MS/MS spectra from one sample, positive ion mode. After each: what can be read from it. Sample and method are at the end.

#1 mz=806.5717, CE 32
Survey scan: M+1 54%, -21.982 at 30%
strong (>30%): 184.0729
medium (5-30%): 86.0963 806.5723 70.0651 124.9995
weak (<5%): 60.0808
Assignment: [M+H]+ of PC 38:6, C46H80NO8P (rule-based lipid annotation). Retention 1.2 min.
Assigned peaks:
- 806.5723 = precursor
- 184.0729 = C5H15NO4P+
- 124.9995 = C2H6O4P+
- 86.0963 = C5H12N+
- 70.0651 = C4H8N+
- 60.0808 = C3H10N+

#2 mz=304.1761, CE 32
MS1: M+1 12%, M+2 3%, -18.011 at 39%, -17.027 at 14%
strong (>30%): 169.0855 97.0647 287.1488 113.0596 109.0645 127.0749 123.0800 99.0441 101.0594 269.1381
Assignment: Ion formula C14H26NO6+; adduct and structure open. Retention 1.2 min.
Assigned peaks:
- 287.1488 = C14H23O6+ (loss of NH3)
- 269.1381 = C14H21O5+ (loss of H2O + NH3)
- 169.0855 = C9H13O3+
- 127.0749 = C7H11O2+
- 113.0596 = C6H9O2+
- 109.0645 = C7H9O+
- 101.0594 = C5H9O2+
- 99.0441 = C5H7O2+
- 97.0647 = C6H9O+

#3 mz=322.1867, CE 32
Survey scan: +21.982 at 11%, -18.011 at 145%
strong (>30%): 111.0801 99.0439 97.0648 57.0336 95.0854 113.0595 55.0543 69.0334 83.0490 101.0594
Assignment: Likely formula C14H24O7 ([M+NH4]+, ion C14H28NO7+). Retention 1.2 min.
Assigned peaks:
- 113.0595 = C6H9O2+
- 111.0801 = C7H11O+
- 101.0594 = C5H9O2+
- 99.0439 = C5H7O2+
- 97.0648 = C6H9O+
- 95.0854 = C7H11+
- 83.0490 = C5H7O+
- 69.0334 = C4H5O+
- 57.0336 = C3H5O+
- 55.0543 = C4H7+

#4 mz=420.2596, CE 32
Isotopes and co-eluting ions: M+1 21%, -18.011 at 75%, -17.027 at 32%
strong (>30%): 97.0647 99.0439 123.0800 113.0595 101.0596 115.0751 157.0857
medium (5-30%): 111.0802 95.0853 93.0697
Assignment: Likely formula C20H34O8 ([M+NH4]+, ion C20H38NO8+). Retention 1.2 min.
Assigned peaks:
- 157.0857 = C8H13O3+
- 115.0751 = C6H11O2+
- 113.0595 = C6H9O2+
- 111.0802 = C7H11O+
- 101.0596 = C5H9O2+
- 99.0439 = C5H7O2+
- 97.0647 = C6H9O+
- 95.0853 = C7H11+
- 93.0697 = C7H9+

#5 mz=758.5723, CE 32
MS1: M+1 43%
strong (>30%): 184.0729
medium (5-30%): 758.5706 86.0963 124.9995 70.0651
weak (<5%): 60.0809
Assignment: Fragments are those of a phosphatidylcholine. Mass fits PC 34:2, C42H80NO8P, as [M+H]+. Retention 1.2 min.
Assigned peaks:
- 758.5706 = precursor
- 184.0729 = C5H15NO4P+
- 124.9995 = C2H6O4P+
- 86.0963 = C5H12N+
- 70.0651 = C4H8N+

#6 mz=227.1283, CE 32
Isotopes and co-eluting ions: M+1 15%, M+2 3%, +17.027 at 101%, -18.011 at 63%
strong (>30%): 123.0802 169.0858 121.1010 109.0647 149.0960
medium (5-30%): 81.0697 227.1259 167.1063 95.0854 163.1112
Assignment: Ion formula C12H19O4+; adduct and structure open. Retention 1.2 min.
Assigned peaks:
- 227.1259 = precursor
- 169.0858 = C9H13O3+ (loss of C3H6O)
- 167.1063 = C10H15O2+ (loss of C2H4O2)
- 163.1112 = C11H15O+ (loss of CH2O2 + H2O)
- 149.0960 = C10H13O+ (loss of C2H6O3)
- 109.0647 = C7H9O+
- 95.0854 = C7H11+
- 81.0697 = C6H9+

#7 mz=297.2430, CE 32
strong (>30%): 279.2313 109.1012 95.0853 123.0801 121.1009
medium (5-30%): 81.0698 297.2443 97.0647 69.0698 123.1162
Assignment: Ion formula C18H33O3+; adduct and structure open. Retention 1.2 min.
Assigned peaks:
- 297.2443 = precursor
- 279.2313 = C18H31O2+ (loss of H2O)
- 109.1012 = C8H13+
- 97.0647 = C6H9O+
- 95.0853 = C7H11+
- 81.0698 = C6H9+
- 69.0698 = C5H9+

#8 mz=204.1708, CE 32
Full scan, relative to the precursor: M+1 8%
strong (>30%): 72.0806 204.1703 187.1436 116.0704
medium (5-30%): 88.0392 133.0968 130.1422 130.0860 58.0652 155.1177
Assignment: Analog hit: 3-hydroxypropionyl spermidine | NCCCNCCCCNC(=O)CCO | [M+H]+ | delta -14.0157 | -CH2. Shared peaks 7, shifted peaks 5. Likely C9H21N3O2, observed as [M+H]+. Probably one CH2 fewer (demethylated form or lower homolog); the site is not known. Treat the relationship as a lead only. Retention 1.2 min.
Assigned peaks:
- 204.1703 = precursor
- 187.1436 = C9H19N2O2+ (loss of NH3)
- 155.1177 = C8H15N2O+ (loss of CH7NO)
- 133.0968 = C5H13N2O2+ (loss of C4H9N)
- 130.0860 = C6H12NO2+ (loss of C3H10N2)
- 116.0704 = C5H10NO2+ (loss of C4H12N2)
- 88.0392 = C3H6NO2+
- 72.0806 = C4H10N+
- 58.0652 = C3H8N+

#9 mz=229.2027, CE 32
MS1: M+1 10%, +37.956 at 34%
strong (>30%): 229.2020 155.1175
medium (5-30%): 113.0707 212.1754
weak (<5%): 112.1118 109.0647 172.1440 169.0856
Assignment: Likely formula C11H24N4O ([M+H]+, ion C11H25N4O+). Retention 1.2 min.
Ranked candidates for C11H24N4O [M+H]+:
- NCCCNCCCCN1CCCNC1=O (in silico): 0.15
- N-(3-aminopropyl)-N'-(3-isocyanatopropyl)butane-1,4-diamine, NCCCNCCCCNCCCN=C=O: 0.03
- not listed: 0.82
Assigned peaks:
- 229.2020 = precursor
- 212.1754 = C11H22N3O+ (loss of NH3)
- 155.1175 = C8H15N2O+ (loss of C3H10N2)
- 113.0707 = C5H9N2O+
- 112.1118 = C7H14N+
- 109.0647 = C7H9O+

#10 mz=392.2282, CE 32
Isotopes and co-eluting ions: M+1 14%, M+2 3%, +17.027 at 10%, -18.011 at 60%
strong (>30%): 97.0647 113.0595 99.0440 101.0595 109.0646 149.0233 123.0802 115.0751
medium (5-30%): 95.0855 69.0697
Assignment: Likely formula C18H30O8 ([M+NH4]+, ion C18H34NO8+). Retention 1.2 min.
Assigned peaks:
- 149.0233 = C8H5O3+
- 115.0751 = C6H11O2+
- 113.0595 = C6H9O2+
- 109.0646 = C7H9O+
- 101.0595 = C5H9O2+
- 99.0440 = C5H7O2+
- 97.0647 = C6H9O+
- 95.0855 = C7H11+
- 69.0697 = C5H9+

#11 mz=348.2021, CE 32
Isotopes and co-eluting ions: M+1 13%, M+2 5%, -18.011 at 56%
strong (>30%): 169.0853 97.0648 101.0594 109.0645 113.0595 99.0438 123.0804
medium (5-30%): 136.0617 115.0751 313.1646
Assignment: Ion formula C16H30NO7+; adduct and structure open. Retention 1.2 min.
Assigned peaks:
- 313.1646 = C16H25O6+ (loss of H2O + NH3)
- 169.0853 = C9H13O3+
- 115.0751 = C6H11O2+
- 113.0595 = C6H9O2+
- 109.0645 = C7H9O+
- 101.0594 = C5H9O2+
- 99.0438 = C5H7O2+
- 97.0648 = C6H9O+

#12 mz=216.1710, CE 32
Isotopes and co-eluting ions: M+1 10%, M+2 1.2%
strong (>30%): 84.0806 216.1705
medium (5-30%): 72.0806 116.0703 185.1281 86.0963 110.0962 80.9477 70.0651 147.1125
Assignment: Likely formula C10H21N3O2 ([M+H]+, ion C10H22N3O2+). Retention 1.3 min.
Assigned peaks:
- 216.1705 = precursor
- 185.1281 = C9H17N2O2+ (loss of CH5N)
- 147.1125 = C6H15N2O2+ (loss of C4H7N)
- 116.0703 = C5H10NO2+
- 110.0962 = C7H12N+
- 86.0963 = C5H12N+
- 84.0806 = C5H10N+
- 72.0806 = C4H10N+
- 70.0651 = C4H8N+

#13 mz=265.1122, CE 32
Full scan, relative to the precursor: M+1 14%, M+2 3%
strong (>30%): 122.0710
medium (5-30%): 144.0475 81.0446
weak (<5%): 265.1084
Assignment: Ion formula C12H17N4OS+; adduct and structure open. Retention 1.3 min.
Assigned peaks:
- 265.1084 = precursor
- 144.0475 = C6H10NOS+
- 122.0710 = C6H8N3+
- 81.0446 = C4H5N2+

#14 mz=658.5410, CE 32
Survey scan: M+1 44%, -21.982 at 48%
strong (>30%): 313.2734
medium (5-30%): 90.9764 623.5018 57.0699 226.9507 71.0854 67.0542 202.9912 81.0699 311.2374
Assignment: diacylglycerol; DG 16:0_22:6; C41H68O5; [M+NH4]+. Double-bond positions are not determined. Retention 1.3 min.
Assigned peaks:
- 623.5018 = C41H67O4+ (loss of H2O + NH3)
- 313.2734 = C19H37O3+
- 311.2374 = C22H31O+
- 81.0699 = C6H9+
- 71.0854 = C5H11+
- 67.0542 = C5H7+
- 57.0699 = C4H9+

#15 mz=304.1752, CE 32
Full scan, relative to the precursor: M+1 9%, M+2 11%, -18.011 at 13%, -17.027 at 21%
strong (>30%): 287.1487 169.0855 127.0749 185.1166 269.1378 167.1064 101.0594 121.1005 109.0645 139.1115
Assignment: Ion formula C14H26NO6+; adduct and structure open. Retention 1.3 min.
Assigned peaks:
- 287.1487 = C14H23O6+ (loss of NH3)
- 269.1378 = C14H21O5+ (loss of H2O + NH3)
- 185.1166 = C10H17O3+
- 169.0855 = C9H13O3+
- 167.1064 = C10H15O2+
- 139.1115 = C9H15O+
- 127.0749 = C7H11O2+
- 109.0645 = C7H9O+
- 101.0594 = C5H9O2+

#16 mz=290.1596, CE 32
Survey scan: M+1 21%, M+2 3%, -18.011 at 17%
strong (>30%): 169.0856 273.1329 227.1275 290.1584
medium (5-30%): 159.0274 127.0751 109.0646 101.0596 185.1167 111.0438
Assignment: Likely formula C13H20O6 ([M+NH4]+, ion C13H24NO6+). Retention 1.3 min.
Assigned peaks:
- 290.1584 = precursor
- 273.1329 = C13H21O6+ (loss of NH3)
- 227.1275 = C12H19O4+ (loss of CH5NO2)
- 185.1167 = C10H17O3+
- 169.0856 = C9H13O3+
- 127.0751 = C7H11O2+
- 111.0438 = C6H7O2+
- 109.0646 = C7H9O+
- 101.0596 = C5H9O2+

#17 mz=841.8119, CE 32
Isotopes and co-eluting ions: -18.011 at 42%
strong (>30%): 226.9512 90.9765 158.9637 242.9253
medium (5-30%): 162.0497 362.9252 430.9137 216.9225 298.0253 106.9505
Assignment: Not annotated. Retention 1.3 min.

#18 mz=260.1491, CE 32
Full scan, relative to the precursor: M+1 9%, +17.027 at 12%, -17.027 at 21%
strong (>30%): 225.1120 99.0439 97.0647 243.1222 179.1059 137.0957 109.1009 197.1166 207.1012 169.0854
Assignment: Ion formula C12H22NO5+; adduct and structure open. Retention 1.3 min.
Assigned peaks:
- 243.1222 = C12H19O5+ (loss of NH3)
- 225.1120 = C12H17O4+ (loss of H2O + NH3)
- 207.1012 = C12H15O3+ (loss of 2 H2O + NH3)
- 197.1166 = C11H17O3+ (loss of CH5NO2)
- 179.1059 = C11H15O2+ (loss of CH7NO3)
- 169.0854 = C9H13O3+ (loss of C3H9NO2)
- 137.0957 = C9H13O+
- 109.1009 = C8H13+
- 99.0439 = C5H7O2+
- 97.0647 = C6H9O+

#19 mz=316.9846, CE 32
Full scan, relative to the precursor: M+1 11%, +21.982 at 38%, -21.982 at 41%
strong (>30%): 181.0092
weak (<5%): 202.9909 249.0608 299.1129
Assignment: No annotation. Retention 1.4 min.

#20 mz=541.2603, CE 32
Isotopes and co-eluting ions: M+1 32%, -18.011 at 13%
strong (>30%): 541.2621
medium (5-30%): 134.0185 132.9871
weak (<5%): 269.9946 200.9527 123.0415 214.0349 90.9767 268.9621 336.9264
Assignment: No annotation. Retention 1.4 min.

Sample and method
Source: Mus musculus
Instrument: Thermo Q Exactive HF hybrid Orbitrap
Medium: standard chow diet
Material: liver
Study: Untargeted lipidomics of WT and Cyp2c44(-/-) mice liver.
